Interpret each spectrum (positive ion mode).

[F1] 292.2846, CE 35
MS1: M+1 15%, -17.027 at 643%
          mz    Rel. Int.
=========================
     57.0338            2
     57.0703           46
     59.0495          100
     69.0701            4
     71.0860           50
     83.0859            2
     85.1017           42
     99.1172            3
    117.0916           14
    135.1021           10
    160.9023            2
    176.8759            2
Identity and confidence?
Fragment formulas: 85.1017 C6H13+, 71.0860 C5H11+, 59.0495 C3H7O+, 57.0703 C4H9+. Ion C16H38NO3+, likely [M+NH4]+ of C16H34O3; structure open. Estimated probability 0.95. Retention time: 521 s.

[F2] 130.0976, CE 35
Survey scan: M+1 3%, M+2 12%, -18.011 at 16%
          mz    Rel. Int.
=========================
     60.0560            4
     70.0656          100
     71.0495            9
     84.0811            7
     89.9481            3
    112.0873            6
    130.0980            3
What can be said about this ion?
The ion is C5H12N3O+. Possibly formed in the source. Estimated probability 1.00. Retention time: 522 s.

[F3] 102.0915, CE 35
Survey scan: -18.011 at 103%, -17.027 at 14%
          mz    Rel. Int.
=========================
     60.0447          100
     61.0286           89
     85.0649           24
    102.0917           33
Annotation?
The ion is C5H12NO+. Estimated probability 1.00. Retention time: 522 s.

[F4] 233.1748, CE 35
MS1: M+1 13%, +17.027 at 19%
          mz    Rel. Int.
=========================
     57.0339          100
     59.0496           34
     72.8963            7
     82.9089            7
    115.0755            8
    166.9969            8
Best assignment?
The ion is C12H25O4+. Estimated probability 0.98. Retention time: 523 s.
Possible structures (probability): C=CCOCC(C)OCC(C)OCC(C)O as [M+H]+ 5%; Tetrapropylene glycol, CC(O)COC(C)COC(C)COC(C)CO as [M+H-H2O]+ 5%; other 90%

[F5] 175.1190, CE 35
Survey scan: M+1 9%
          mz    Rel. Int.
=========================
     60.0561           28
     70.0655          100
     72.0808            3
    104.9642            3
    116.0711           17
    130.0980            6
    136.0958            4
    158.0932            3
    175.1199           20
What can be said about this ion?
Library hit: Arginine; C6H14N4O2; [M+H]+; C(=O)(O)C(N)CCCNC(=N)N. Retention time: 523 s.

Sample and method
Organism or sample type: Vibrio cholerae
Instrument: Thermo Fusion Orbitrap
This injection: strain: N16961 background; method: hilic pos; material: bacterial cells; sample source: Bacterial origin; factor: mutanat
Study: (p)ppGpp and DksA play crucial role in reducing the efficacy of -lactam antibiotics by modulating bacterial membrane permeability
